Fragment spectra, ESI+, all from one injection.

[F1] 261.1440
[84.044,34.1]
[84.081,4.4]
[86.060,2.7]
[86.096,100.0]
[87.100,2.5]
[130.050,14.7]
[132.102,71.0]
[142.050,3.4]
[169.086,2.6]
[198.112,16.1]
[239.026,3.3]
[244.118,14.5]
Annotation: [M+H]+ of gamma-Glutamylleucine (C11H20N2O5); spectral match. CC(C)CC(NC(=O)CCC(N)C(=O)O)C(=O)O Stereochemistry is not determined. Retention time: 1.0 min.
Peak formulas, by exact mass: m/z 244.118 C11H18NO5+ loss of NH3; m/z 198.112 C10H16NO3+ loss of CH5NO2; m/z 169.086 C9H13O3+ loss of C2H8N2O2; m/z 142.050 C6H8NO3+ loss of C5H13NO2; m/z 132.102 C6H14NO2+ loss of C5H7NO3; m/z 130.050 C5H8NO3+ loss of C6H13NO2; m/z 86.096 C5H12N+ loss of C6H9NO5; m/z 86.060 C4H8NO+ loss of C7H13NO4; m/z 84.044 C4H6NO+ loss of C7H15NO4

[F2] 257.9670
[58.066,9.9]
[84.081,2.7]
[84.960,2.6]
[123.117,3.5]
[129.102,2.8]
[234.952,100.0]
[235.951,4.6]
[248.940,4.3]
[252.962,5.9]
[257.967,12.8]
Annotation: Unassigned. Retention time: 1.0 min.

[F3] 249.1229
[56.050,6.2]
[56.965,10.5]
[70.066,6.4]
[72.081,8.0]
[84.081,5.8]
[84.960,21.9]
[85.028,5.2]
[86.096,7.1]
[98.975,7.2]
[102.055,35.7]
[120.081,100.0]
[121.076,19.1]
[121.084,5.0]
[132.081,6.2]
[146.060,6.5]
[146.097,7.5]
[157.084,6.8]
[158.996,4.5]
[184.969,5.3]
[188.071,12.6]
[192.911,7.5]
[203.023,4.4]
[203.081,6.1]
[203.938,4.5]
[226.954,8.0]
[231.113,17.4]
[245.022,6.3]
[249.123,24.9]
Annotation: Ion C13H17N2O3+, likely [M+H]+ of C13H16N2O3; structure open. Class: Carboxylic acids and derivatives. Confidence 0.77. Retention time: 1.2 min.
Peak formulas, by exact mass: m/z 249.123 C13H17N2O3+ precursor; m/z 231.113 C13H15N2O2+ loss of H2O; m/z 203.081 C11H11N2O2+ loss of C2H6O; m/z 188.071 C11H10NO2+ loss of C2H7NO; m/z 146.097 C10H12N+ loss of C3H5NO3; m/z 146.060 C9H8NO+ loss of C4H9NO2; m/z 132.081 C9H10N+ loss of C4H7NO3; m/z 121.076 C7H9N2+ loss of C6H8O3; m/z 120.081 C8H10N+ loss of C5H7NO3; m/z 102.055 C4H8NO2+ loss of C9H9NO; m/z 86.096 C5H12N+ loss of C8H5NO3; m/z 85.028 C4H5O2+ loss of C9H12N2O; m/z 84.081 C5H10N+ loss of C8H7NO3; m/z 72.081 C4H10N+ loss of C9H7NO3; m/z 70.066 C4H8N+ loss of C9H9NO3; m/z 56.050 C3H6N+ loss of C10H11NO3

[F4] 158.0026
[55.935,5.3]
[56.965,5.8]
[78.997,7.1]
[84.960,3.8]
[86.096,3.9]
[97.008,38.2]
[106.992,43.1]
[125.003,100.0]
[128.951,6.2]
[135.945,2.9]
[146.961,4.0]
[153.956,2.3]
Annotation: Unknown. Retention time: 1.5 min.

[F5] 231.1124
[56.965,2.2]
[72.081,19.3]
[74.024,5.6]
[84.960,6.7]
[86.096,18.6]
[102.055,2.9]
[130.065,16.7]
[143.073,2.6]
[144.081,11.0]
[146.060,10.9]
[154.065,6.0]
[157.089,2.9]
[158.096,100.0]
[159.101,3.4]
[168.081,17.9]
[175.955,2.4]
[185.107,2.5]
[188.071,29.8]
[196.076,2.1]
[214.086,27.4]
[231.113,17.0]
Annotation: C13H14N2O2, seen as [M+H]+. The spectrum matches Tetrahydroharman-3-carboxylic acid, CC1NC(C(=O)O)Cc2c1[nH]c1ccccc21 (MSI level 2). Retention time: 1.6 min.
Peak formulas, by exact mass: m/z 231.113 C13H15N2O2+ precursor; m/z 214.086 C13H12NO2+ loss of NH3; m/z 196.076 C13H10NO+ loss of H2O + NH3; m/z 188.071 C11H10NO2+ loss of C2H5N; m/z 185.107 C12H13N2+ loss of CH2O2; m/z 168.081 C12H10N+ loss of CH5NO2; m/z 158.096 C11H12N+ loss of C2H3NO2; m/z 154.065 C11H8N+ loss of C2H7NO2; m/z 146.060 C9H8NO+ loss of C4H7NO; m/z 144.081 C10H10N+ loss of C3H5NO2; m/z 130.065 C9H8N+ indolylmethyl (quinolinium); m/z 102.055 C4H8NO2+ loss of C9H7N; m/z 74.024 C2H4NO2+ loss of C11H11N

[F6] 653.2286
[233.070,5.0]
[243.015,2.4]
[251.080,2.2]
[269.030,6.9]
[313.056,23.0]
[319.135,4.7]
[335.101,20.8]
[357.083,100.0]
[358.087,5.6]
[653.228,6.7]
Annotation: Unknown. Retention time: 1.6 min.

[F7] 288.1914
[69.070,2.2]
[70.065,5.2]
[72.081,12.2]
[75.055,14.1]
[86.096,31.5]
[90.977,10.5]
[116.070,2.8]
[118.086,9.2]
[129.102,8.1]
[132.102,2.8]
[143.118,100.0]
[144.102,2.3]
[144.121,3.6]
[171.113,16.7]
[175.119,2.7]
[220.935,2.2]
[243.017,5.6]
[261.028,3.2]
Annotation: Ion C13H26N3O4+, likely [M+H]+ of C13H25N3O4; structure open. Confidence 0.98. Retention time: 1.7 min.
Peak formulas, by exact mass: m/z 171.113 C8H15N2O2+ loss of C5H11NO2; m/z 143.118 C7H15N2O+ loss of C6H11NO3; m/z 129.102 C6H13N2O+ loss of C7H13NO3; m/z 118.086 C5H12NO2+ loss of C8H14N2O2; m/z 86.096 C5H12N+; m/z 75.055 C2H7N2O+; m/z 72.081 C4H10N+; m/z 70.065 C4H8N+
Possible structures for C13H25N3O4 [M+H]+ (probability): Gly-Ile-Val, CCC(C)C(NC(=O)CN)C(=O)NC(C(=O)O)C(C)C 0.23; Gly-Leu-Val, CC(C)CC(NC(=O)CN)C(=O)NC(C(=O)O)C(C)C 0.07; other 0.70

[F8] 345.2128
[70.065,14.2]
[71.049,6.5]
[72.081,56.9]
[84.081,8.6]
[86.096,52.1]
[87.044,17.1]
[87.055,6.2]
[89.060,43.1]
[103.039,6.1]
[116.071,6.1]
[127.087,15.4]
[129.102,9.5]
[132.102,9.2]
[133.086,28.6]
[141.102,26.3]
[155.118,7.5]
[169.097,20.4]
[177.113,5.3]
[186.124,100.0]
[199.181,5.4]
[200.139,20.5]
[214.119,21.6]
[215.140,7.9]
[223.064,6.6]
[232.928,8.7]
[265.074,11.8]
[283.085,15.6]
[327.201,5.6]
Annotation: Ion C15H29N4O5+, likely [M+H]+ of C15H28N4O5; structure open. Confidence 0.94. Retention time: 1.7 min.
Peak formulas, by exact mass: m/z 327.201 C15H27N4O4+ loss of H2O; m/z 215.140 C10H19N2O3+ loss of C5H10N2O2; m/z 214.119 C9H16N3O3+ loss of C6H13NO2; m/z 200.139 C9H18N3O2+ loss of C6H11NO3; m/z 199.181 C11H23N2O+ loss of C4H6N2O4; m/z 186.124 C8H16N3O2+ loss of C7H13NO3; m/z 169.097 C8H13N2O2+ loss of C7H16N2O3; m/z 155.118 C8H15N2O+ loss of C7H14N2O4; m/z 141.102 C7H13N2O+; m/z 132.102 C6H14NO2+; m/z 129.102 C6H13N2O+; m/z 127.087 C6H11N2O+; m/z 116.071 C5H10NO2+; m/z 103.039 C4H7O3+; m/z 89.060 C4H9O2+; m/z 87.055 C3H7N2O+; m/z 87.044 C4H7O2+; m/z 86.096 C5H12N+; m/z 84.081 C5H10N+; m/z 72.081 C4H10N+; m/z 71.049 C4H7O+; m/z 70.065 C4H8N+

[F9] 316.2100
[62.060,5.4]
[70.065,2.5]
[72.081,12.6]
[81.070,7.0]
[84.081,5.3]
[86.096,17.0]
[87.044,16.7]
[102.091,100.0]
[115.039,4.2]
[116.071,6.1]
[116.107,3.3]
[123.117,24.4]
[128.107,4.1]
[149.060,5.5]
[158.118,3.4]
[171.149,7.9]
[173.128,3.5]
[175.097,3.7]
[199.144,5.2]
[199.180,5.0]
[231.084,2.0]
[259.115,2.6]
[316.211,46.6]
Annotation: Ion C16H30NO5+, likely [M+H]+ of C16H29NO5; structure open. Class: Fatty Acyls. Confidence 0.93. Retention time: 1.8 min.
Peak formulas, by exact mass: m/z 316.211 C16H30NO5+ precursor; m/z 149.060 C9H9O2+ loss of C7H21NO3; m/z 128.107 C7H14NO+ loss of C9H16O4; m/z 123.117 C9H15+ loss of C7H15NO5; m/z 116.071 C5H10NO2+; m/z 115.039 C5H7O3+; m/z 102.091 C5H12NO+; m/z 87.044 C4H7O2+; m/z 86.096 C5H12N+; m/z 84.081 C5H10N+; m/z 81.070 C6H9+; m/z 72.081 C4H10N+; m/z 62.060 C2H8NO+
Possible structures for C16H29NO5 [M+H]+ (probability): COC(=O)CCC(=O)OCCN1C(C)(C)CC(O)CC1(C)C 0.10; CC1(C)CC(OC(=O)CCCC(=O)O)CC(C)(C)N1CCO (in silico) 0.04; COC(=O)CCC(=O)OC1CC(C)(C)N(CCO)C(C)(C)C1 (in silico) 0.04; other 0.82

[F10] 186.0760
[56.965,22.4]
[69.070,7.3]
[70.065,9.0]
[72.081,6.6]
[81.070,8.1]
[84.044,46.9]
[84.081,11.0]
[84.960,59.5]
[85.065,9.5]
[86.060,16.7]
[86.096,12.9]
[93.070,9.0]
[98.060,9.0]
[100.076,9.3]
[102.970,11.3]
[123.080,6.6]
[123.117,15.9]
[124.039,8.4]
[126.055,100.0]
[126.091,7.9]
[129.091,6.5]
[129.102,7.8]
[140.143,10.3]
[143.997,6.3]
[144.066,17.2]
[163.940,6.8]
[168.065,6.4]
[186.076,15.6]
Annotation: Ion formula C8H12NO4+; adduct and structure open. Confidence 1.00. Retention time: 1.9 min.
Peak formulas, by exact mass: m/z 186.076 C8H12NO4+ precursor; m/z 168.065 C8H10NO3+ loss of H2O; m/z 144.066 C6H10NO3+ loss of C2H2O; m/z 126.055 C6H8NO2+ loss of C2H4O2; m/z 124.039 C6H6NO2+ loss of C2H6O2; m/z 100.076 C5H10NO+ loss of C3H2O3; m/z 98.060 C5H8NO+ loss of C3H4O3; m/z 93.070 C7H9+ loss of CH3NO4; m/z 86.096 C5H12N+ loss of C3O4; m/z 86.060 C4H8NO+ loss of C4H4O3; m/z 85.065 C5H9O+ loss of C3H3NO3; m/z 84.081 C5H10N+ loss of C3H2O4; m/z 84.044 C4H6NO+ loss of C4H6O3; m/z 81.070 C6H9+ loss of C2H3NO4; m/z 72.081 C4H10N+ loss of C4H2O4; m/z 70.065 C4H8N+ loss of C4H4O4; m/z 69.070 C5H9+ loss of C3H3NO4
Possible structures for C8H13NO5 [M+H-H2O]+ (probability): CC(=O)NC1C2OCC(O2)C(O)C1O 0.16; other 0.84

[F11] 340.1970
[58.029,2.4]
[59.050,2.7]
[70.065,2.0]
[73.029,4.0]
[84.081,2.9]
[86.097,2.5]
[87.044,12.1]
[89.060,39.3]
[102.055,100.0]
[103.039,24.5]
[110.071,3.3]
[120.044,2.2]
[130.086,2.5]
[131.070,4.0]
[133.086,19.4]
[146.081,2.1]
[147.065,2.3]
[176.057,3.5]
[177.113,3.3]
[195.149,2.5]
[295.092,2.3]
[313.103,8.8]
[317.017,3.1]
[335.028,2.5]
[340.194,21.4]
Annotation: Ion C14H30NO8+, likely [M+H]+ of C14H29NO8; structure open. Class: Carboxylic acids and derivatives. Confidence 0.97. Retention time: 1.9 min.
Peak formulas, by exact mass: m/z 340.194 C14H30NO8+ precursor; m/z 103.039 C4H7O3+; m/z 102.055 C4H8NO2+; m/z 89.060 C4H9O2+; m/z 87.044 C4H7O2+; m/z 73.029 C3H5O2+
Possible structures for C14H29NO8 [M+H]+ (probability): NC(=O)COCCOCCOCCOCCOCCOCCO 0.30; CNC(=O)OCCOCCOCCOCCOCCOCCO 0.18; NCC(=O)OCCOCCOCCOCCOCCOCCO 0.17; other 0.35

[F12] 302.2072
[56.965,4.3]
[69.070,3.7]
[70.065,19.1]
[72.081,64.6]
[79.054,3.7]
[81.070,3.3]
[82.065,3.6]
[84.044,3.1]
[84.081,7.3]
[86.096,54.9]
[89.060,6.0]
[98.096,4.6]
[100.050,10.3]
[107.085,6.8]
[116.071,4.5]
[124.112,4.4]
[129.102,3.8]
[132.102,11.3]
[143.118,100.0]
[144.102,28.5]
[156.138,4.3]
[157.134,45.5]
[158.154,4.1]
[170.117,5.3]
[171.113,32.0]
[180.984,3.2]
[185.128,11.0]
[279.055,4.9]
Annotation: Ion C14H28N3O4+, likely [M+H]+ of C14H27N3O4; structure open. Confidence 0.95. Retention time: 2.0 min.
Peak formulas, by exact mass: m/z 185.128 C9H17N2O2+ loss of C5H11NO2; m/z 171.113 C8H15N2O2+ loss of C6H13NO2; m/z 170.117 C9H16NO2+ loss of C5H12N2O2; m/z 158.154 C9H20NO+ loss of C5H8N2O3; m/z 157.134 C8H17N2O+ loss of C6H11NO3; m/z 156.138 C9H18NO+ loss of C5H10N2O3; m/z 144.102 C7H14NO2+ loss of C7H14N2O2; m/z 143.118 C7H15N2O+ loss of C7H13NO3; m/z 132.102 C6H14NO2+ loss of C8H14N2O2; m/z 124.112 C8H14N+ loss of C6H14N2O4; m/z 116.071 C5H10NO2+ loss of C9H18N2O2; m/z 107.085 C8H11+ loss of C6H17N3O4; m/z 100.050 C3H6N3O+; m/z 98.096 C6H12N+; m/z 86.096 C5H12N+; m/z 84.081 C5H10N+; m/z 72.081 C4H10N+; m/z 70.065 C4H8N+
Possible structures for C14H27N3O4 [M+H]+ (probability): Ala-Val-Ile, CCC(C)C(NC(=O)C(NC(=O)C(C)N)C(C)C)C(=O)O 0.17; Ala-Val-Leu, CC(C)CC(NC(=O)C(NC(=O)C(C)N)C(C)C)C(=O)O 0.12; other 0.71

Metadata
Organism or sample type: Homo sapiens
Instrument: Q Exactive
Study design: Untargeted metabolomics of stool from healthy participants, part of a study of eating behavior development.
Material: stool
Clinical group: healthy
Extract: ethanol-water (9:1)
Method: C18 RP-UHPLC, Q Exactive, positive mode
Data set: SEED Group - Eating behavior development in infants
Tags: Metabolomics
Accession: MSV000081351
